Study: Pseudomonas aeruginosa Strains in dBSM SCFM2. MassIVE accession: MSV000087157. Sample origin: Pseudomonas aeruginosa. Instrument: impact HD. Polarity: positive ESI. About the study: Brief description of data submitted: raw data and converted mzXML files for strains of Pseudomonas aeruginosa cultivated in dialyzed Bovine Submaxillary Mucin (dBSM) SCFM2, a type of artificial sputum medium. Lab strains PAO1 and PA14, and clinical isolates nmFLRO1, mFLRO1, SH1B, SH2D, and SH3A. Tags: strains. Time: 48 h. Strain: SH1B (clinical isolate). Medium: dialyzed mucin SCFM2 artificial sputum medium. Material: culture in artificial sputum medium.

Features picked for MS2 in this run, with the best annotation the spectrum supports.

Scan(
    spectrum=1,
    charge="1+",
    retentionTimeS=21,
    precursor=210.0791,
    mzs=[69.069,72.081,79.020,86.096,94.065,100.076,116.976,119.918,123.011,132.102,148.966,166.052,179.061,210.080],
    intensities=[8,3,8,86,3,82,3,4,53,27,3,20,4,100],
    ann=["C5H9+","","","C5H12N+","","C5H10NO+","","","C3H7O3S+ loss of C4H9NO","C6H14NO2+ loss of CH2O2S","","C5H12NO3S+ loss of C2H4O","","C7H16NO4S+ (precursor)"]
)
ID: Ion formula C7H16NO4S+; adduct and structure open. Likely class: Oxazinanes. Estimated probability 0.99.

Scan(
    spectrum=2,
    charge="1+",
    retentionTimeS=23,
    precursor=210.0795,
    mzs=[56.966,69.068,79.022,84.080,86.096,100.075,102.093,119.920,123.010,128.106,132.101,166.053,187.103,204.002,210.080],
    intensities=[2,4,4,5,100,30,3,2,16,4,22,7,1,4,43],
    ann=["","","","C5H10N+","C5H12N+","C5H10NO+","","","C3H7O3S+ loss of C4H9NO","C7H14NO+ loss of H2O3S","C6H14NO2+ loss of CH2O2S","C5H12NO3S+ loss of C2H4O","","","C7H16NO4S+ (precursor)"]
)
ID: [M+H]+ of C7H15NO4S: 3[N-Morpholino]propane sulfonic acid, O=S(=O)(O)CCCN1CCOCC1, or an isomer much like it. Likely class: Oxazinanes. Estimated probability 0.92.
Structure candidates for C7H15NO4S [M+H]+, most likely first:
3[N-Morpholino]propane sulfonic acid, O=S(=O)(O)CCCN1CCOCC1, p=0.45
none of these, p=0.55

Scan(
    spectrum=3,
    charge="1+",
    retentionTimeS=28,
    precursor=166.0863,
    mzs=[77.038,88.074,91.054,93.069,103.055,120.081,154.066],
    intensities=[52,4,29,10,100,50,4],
    ann=["C6H5+ phenyl","","C7H7+ benzyl/tropylium","","C8H7+ loss of CH5NO2","C8H10N+ phenylalanine immonium",""]
)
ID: [M+H]+ of Phenylalanine (C9H11NO2); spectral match. NC(Cc1ccccc1)C(=O)O Isomers are not excluded.

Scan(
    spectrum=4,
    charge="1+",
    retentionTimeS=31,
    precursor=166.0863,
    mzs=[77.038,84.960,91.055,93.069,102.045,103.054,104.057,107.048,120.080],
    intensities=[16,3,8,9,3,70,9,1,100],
    ann=["C6H5+ phenyl","","","C7H9+ loss of C2H3NO2","","C8H7+ loss of CH5NO2","","","C8H10N+ phenylalanine immonium"]
)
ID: Phenylalanine, NC(Cc1ccccc1)C(=O)O; C9H11NO2, [M+H]+. No standard was run. Likely class: Carboxylic acids and derivatives. Estimated probability 0.93.
Structure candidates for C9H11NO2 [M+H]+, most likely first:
Phenylalanine, NC(Cc1ccccc1)C(=O)O, p=0.93
none of these, p=0.07

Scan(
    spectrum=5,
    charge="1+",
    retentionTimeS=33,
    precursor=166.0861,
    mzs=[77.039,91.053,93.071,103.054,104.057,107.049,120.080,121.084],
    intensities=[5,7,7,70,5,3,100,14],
    ann=["","C7H7+ benzyl/tropylium","C7H9+ loss of C2H3NO2","C8H7+ loss of CH5NO2","","C7H7O+ loss of C2H5NO","C8H10N+ phenylalanine immonium",""]
)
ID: [M+H]+, C9H11NO2, NC(Cc1ccccc1)C(=O)O, Phenylalanine [level 2] No standard was run, so an isomer is possible.

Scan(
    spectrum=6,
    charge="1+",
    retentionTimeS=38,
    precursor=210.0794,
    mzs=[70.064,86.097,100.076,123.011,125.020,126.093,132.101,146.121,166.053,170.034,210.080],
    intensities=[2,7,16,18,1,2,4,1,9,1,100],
    ann=["C4H8N+","C5H12N+","C5H10NO+","C3H7O3S+ loss of C4H9NO","","","C6H14NO2+ loss of CH2O2S","","C5H12NO3S+ loss of C2H4O","","C7H16NO4S+ (precursor)"]
)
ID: [M+H]+ of C7H15NO4S: 3[N-Morpholino]propane sulfonic acid, O=S(=O)(O)CCCN1CCOCC1, or an isomer much like it. Estimated probability 0.95.
Structure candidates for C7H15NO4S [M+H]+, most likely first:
3[N-Morpholino]propane sulfonic acid, O=S(=O)(O)CCCN1CCOCC1, p=0.46
none of these, p=0.54

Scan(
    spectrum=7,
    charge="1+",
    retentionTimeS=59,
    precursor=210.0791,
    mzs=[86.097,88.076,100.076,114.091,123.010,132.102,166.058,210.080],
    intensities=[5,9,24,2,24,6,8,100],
    ann=["C5H12N+","C4H10NO+","C5H10NO+","C6H12NO+ loss of CH4O3S","C3H7O3S+ loss of C4H9NO","C6H14NO2+ loss of CH2O2S","","C7H16NO4S+ (precursor)"]
)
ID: [M+H]+ of C7H15NO4S: 3[N-Morpholino]propane sulfonic acid, O=S(=O)(O)CCCN1CCOCC1, or an isomer much like it. Estimated probability 0.95.
Structure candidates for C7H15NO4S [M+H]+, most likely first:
3[N-Morpholino]propane sulfonic acid, O=S(=O)(O)CCCN1CCOCC1, p=0.48
none of these, p=0.52

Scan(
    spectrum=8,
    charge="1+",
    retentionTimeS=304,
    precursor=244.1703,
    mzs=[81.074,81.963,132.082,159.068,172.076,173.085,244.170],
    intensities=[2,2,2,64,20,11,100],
    ann=["","","","C10H9NO+•","C11H10NO+ loss of C5H12","","C16H22NO+ (precursor)"]
)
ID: HHQ, CCCCCCCc1cc(=O)c2ccccc2[nH]1; C16H21NO, [M+H]+. No standard was run. Estimated probability 0.98.
Structure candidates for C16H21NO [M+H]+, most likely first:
HHQ, CCCCCCCc1cc(=O)c2ccccc2[nH]1, p=0.98
none of these, p=0.02

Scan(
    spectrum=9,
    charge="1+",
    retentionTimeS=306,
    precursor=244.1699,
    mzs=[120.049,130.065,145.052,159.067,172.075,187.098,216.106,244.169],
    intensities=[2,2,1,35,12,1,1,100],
    ann=["","C9H8N+","","C10H9NO+•","C11H10NO+ loss of C5H12","","","C16H22NO+ (precursor)"]
)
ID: HHQ, CCCCCCCc1cc(=O)c2ccccc2[nH]1; C16H21NO, [M+H]+. No standard was run. Estimated probability 0.97.
Structure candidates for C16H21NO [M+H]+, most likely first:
HHQ, CCCCCCCc1cc(=O)c2ccccc2[nH]1, p=0.97
none of these, p=0.03

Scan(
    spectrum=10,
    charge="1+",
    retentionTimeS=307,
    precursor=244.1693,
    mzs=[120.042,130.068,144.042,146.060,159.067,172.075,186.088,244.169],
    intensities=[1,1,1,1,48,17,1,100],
    ann=["","","","","C10H9NO+•","C11H10NO+ loss of C5H12","","C16H22NO+ (precursor)"]
)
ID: HHQ, CCCCCCCc1cc(=O)c2ccccc2[nH]1; C16H21NO, [M+H]+. No standard was run. Likely class: Quinolines and derivatives. Estimated probability 0.99.
Structure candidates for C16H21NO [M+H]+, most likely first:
HHQ, CCCCCCCc1cc(=O)c2ccccc2[nH]1, p=0.99
none of these, p=0.01

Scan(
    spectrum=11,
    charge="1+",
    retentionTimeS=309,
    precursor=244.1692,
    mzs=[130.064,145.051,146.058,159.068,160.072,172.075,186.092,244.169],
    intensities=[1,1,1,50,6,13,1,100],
    ann=["","","","C10H9NO+•","","C11H10NO+ loss of C5H12","","C16H22NO+ (precursor)"]
)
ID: HHQ, CCCCCCCc1cc(=O)c2ccccc2[nH]1; C16H21NO, [M+H]+. No standard was run. Estimated probability 1.00.
Structure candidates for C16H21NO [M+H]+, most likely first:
HHQ, CCCCCCCc1cc(=O)c2ccccc2[nH]1, p=1.00
none of these, p=0.00

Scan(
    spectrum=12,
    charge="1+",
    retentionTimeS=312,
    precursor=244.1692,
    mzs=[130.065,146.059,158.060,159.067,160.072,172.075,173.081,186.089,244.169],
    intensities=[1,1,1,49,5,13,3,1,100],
    ann=["","","","C10H9NO+•","","C11H10NO+ loss of C5H12","","","C16H22NO+ (precursor)"]
)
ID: HHQ, CCCCCCCc1cc(=O)c2ccccc2[nH]1; C16H21NO, [M+H]+. No standard was run. Estimated probability 1.00.
Structure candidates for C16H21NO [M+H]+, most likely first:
HHQ, CCCCCCCc1cc(=O)c2ccccc2[nH]1, p=1.00
none of these, p=0.00

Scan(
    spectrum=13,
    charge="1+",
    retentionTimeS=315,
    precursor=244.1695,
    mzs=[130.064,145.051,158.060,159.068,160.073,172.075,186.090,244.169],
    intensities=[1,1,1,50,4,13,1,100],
    ann=["C9H8N+","","C10H8NO+ loss of C6H14","C10H9NO+•","","C11H10NO+ loss of C5H12","C12H12NO+ loss of C4H10","C16H22NO+ (precursor)"]
)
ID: [M+H]+, C16H21NO, c12ccccc1c(=O)cc(CCCCCCC)[nH]2, HHQ [level 2] Isomers are not excluded.

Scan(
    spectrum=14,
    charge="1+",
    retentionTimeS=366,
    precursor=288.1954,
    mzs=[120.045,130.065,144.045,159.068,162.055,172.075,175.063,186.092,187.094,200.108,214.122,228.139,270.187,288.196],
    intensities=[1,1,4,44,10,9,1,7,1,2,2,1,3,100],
    ann=["","","","C10H9NO+•","C9H8NO2+","C11H10NO+","","C12H12NO+","","","C14H16NO+ loss of C4H10O","","","C18H26NO2+ (precursor)"]
)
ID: Ion formula C18H26NO2+; adduct and structure open. Estimated probability 1.00.

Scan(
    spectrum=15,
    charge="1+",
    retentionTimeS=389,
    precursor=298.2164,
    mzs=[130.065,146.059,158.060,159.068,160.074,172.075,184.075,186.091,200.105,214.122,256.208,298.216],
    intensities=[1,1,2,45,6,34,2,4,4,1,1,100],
    ann=["C9H8N+","","C10H8NO+","C10H9NO+•","","C11H10NO+","C12H10NO+","C12H12NO+","","","","C20H28NO+ (precursor)"]
)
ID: C20H27NO, [M+H]+: CCCCCCCCC=CCc1cc(=O)c2ccccc2[nH]1 or an isomer (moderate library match). Chain, branch and double-bond positions are not determined.

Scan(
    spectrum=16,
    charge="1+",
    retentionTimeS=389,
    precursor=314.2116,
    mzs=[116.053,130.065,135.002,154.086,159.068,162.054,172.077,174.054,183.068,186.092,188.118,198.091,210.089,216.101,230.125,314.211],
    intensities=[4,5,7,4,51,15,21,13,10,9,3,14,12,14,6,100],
    ann=["","C9H8N+","","C8H12NO2+","C10H9NO+•","C9H8NO2+","","C10H8NO2+","C12H9NO+•","C12H12NO+","","C13H12NO+","","C13H14NO2+ loss of C7H14","","C20H28NO2+ (precursor)"]
)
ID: Ion C20H28NO2+, likely [M+H]+ of C20H27NO2; structure open. Estimated probability 0.93.
Structure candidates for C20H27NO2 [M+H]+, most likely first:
3-(3-hydroxyundec-4-enyl)-1H-quinolin-4-one, CCCCCCC=CC(O)CCc1c[nH]c2ccccc2c1=O, p=0.08
CCCCCCCC1OC1CCc1cc(=O)c2ccccc2[nH]1 (in silico), p=0.03
CCCCCCC1OC1CCCc1cc(=O)c2ccccc2[nH]1 (in silico), p=0.03
none of these, p=0.86

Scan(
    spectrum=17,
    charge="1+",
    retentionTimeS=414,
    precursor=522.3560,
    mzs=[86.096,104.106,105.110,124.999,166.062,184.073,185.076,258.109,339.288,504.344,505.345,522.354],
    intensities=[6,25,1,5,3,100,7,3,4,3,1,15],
    ann=["C5H12N+","C5H14NO+","","C2H6O4P+","","C5H15NO4P+","","","C21H39O3+","","","C26H53NO7P+ (precursor)"]
)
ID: [M+H]+ of LPC 18:1, C26H52NO7P (rule-based lipid annotation). Double-bond position and branching are not determined.

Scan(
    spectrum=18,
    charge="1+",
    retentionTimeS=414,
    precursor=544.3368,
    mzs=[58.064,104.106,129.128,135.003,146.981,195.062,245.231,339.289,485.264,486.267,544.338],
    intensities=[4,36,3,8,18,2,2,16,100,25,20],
    ann=["","C5H14NO+","","","C2H5NaO4P+","","","C21H39O3+","C23H43NaO7P+ loss of C3H9N","","C26H52NNaO7P+ (precursor)"]
)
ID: Ion C26H52NNaO7P+, likely [M+Na]+ of C26H52NO7P; structure open. Estimated probability 0.97.

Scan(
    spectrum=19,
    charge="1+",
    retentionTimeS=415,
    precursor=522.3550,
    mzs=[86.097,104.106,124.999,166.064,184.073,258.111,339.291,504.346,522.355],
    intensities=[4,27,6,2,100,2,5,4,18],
    ann=["C5H12N+","C5H14NO+","C2H6O4P+","","C5H15NO4P+","","","C26H51NO6P+ loss of H2O","C26H53NO7P+ (precursor)"]
)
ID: lysophosphatidylcholine; LPC 18:1; C26H52NO7P; [M+H]+. The chain is known only by its carbons and double bonds.

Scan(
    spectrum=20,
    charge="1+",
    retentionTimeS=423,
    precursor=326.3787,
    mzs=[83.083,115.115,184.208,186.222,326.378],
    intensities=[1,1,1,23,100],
    ann=["","","","C12H28N+","C22H48N+ (precursor)"]
)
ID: Ion formula C22H48N+; adduct and structure open. Likely class: Organonitrogen compounds. Estimated probability 0.99.
